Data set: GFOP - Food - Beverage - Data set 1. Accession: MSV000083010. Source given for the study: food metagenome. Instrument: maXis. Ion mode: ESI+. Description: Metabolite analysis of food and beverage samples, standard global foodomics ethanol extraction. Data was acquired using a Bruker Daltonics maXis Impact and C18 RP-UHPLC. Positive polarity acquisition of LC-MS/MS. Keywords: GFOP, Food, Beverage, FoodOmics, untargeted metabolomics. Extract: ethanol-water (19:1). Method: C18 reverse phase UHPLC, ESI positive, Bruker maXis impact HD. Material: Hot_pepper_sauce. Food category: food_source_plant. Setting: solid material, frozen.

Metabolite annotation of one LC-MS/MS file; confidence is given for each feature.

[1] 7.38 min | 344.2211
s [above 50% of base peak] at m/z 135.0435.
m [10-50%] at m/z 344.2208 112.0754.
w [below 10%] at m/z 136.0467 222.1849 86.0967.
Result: Level 2: Piperolein B | C21H29NO3 | [M+H]+ | O=C(CCCCCCC=Cc1ccc2c(c1)OCO2)N1CCCCC1. Compound class: Organoheterocyclic compounds / Benzodioxoles.
Peaks:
86.0967 = C5H12N+ from *N1CCCCC1
112.0754 = C6H10NO+ from *C(=O)N1CCCCC1
135.0435 = C8H7O2+
222.1849 = C14H24NO+ from *C=CCCCCCCC(=O)N1CCCCC1
344.2208 = C21H30NO3+ (precursor)

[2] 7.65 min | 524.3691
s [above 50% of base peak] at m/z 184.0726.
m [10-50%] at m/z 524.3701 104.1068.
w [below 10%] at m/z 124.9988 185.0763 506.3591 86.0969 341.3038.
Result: [M+H]+ of LPC 18:0, C26H54NO7P (rule-based lipid annotation).
Peaks:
86.0969 = C5H12N+
104.1068 = C5H14NO+
124.9988 = C2H6O4P+
184.0726 = C5H15NO4P+
341.3038 = C21H41O3+
506.3591 = C26H53NO6P+ (H2O lost)
524.3701 = C26H55NO7P+ (precursor)

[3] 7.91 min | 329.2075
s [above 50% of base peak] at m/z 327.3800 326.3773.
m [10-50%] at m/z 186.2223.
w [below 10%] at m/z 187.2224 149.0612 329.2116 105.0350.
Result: Unknown.

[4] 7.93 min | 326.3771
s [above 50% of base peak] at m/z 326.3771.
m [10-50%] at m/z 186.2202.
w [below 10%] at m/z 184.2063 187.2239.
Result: [M]+ of C22H48N: Didecyl-dimethylammonium, CCCCCCCCCC[N+](C)(C)CCCCCCCCCC, or an isomer much like it. Likely class: Organonitrogen compounds. (p = 0.96).
Possible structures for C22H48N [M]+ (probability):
Didecyl-dimethylammonium, CCCCCCCCCC[N+](C)(C)CCCCCCCCCC (0.96)
something else (0.04)
Peaks:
184.2063 = C12H26N+
186.2202 = C12H28N+
326.3771 = C22H48N+ (precursor)

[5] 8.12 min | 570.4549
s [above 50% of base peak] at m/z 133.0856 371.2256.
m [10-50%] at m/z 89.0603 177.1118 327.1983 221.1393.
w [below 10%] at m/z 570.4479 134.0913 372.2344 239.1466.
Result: Ion C29H64NO9+, likely [M+NH4]+ of C29H60O9; structure open. Likely class: Organooxygen compounds. (p = 0.94).
Possible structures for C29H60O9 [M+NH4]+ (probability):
CCCCCCCCCCCC(C)OCCOCCOCCOCCOCCOCCOCCOCCO (0.26)
CCCCCCCCCCCCCOCCOCCOCCOCCOCCOCCOCCOCCO (0.14)
CCCCCCCCCCC(CC)OCCOCCOCCOCCOCCOCCOCCOCCO (in silico) (0.04)
CCCCCCC(CCCCCC)OCCOCCOCCOCCOCCOCCOCCOCCO (in silico) (0.03)
something else (0.53)
Peaks:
89.0603 = C4H9O2+
133.0856 = C6H13O3+
177.1118 = C8H17O4+
221.1393 = C13H19NO2+•
371.2256 = C16H35O9+

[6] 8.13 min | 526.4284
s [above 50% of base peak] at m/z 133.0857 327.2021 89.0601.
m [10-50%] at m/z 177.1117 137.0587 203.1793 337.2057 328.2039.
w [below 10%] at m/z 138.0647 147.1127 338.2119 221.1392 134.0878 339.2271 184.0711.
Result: Ion C27H60NO8+, likely [M+NH4]+ of C27H56O8; structure open. Likely class: Organooxygen compounds. (p = 0.94).
Possible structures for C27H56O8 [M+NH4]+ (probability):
CCCCCCCCCCCCCOCCOCCOCCOCCOCCOCCOCCO (0.19)
CCCCCCCCCCCC(C)OCCOCCOCCOCCOCCOCCOCCO (in silico) (0.10)
something else (0.71)
Peaks:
137.0587 = C8H9O2+
203.1793 = C15H23+
327.2021 = C14H31O8+

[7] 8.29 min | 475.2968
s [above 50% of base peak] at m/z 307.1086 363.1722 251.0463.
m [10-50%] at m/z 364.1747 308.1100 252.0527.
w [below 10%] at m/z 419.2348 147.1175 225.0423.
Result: Ion C28H44O4P+, likely [M+H]+ of C28H43O4P; structure open. Likely class: Organic phosphoric acids and derivatives. (p = 0.90).
Possible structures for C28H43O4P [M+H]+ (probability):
bis(2,4-ditert-butylphenyl) hydrogen phosphate, CC(C)(C)c1ccc(OP(=O)(O)Oc2ccc(C(C)(C)C)cc2C(C)(C)C)c(C(C)(C)C)c1 (0.30)
bis(2,6-ditert-butylphenyl) hydrogen phosphate, CC(C)(C)c1cccc(C(C)(C)C)c1OP(=O)(O)Oc1c(C(C)(C)C)cccc1C(C)(C)C (0.07)
CC(C)(C)CC(C)(C)c1ccc(OP(=O)(O)Oc2ccc(C(C)(C)CC(C)(C)C)cc2)cc1 (0.04)
bis(3,5-ditert-butylphenyl) hydrogen phosphate, CC(C)(C)c1cc(OP(=O)(O)Oc2cc(C(C)(C)C)cc(C(C)(C)C)c2)cc(C(C)(C)C)c1 (0.03)
something else (0.56)
Peaks:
251.0463 = C12H12O4P+
252.0527 = C12H13O4P+•
307.1086 = C16H20O4P+
363.1722 = C20H28O4P+
419.2348 = C24H36O4P+ (C4H8 lost)

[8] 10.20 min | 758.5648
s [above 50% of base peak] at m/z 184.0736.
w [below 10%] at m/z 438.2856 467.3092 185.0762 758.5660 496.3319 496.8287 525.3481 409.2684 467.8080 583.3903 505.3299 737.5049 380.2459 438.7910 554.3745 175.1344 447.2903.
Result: Level 3: PC 34:2 | C42H80NO8P | [M+H]+.
Peaks:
184.0736 = C5H15NO4P+
409.2684 = C20H42O6P+
467.3092 = C23H48O7P+
505.3299 = C26H50O7P+
758.5660 = C42H81NO8P+ (precursor)
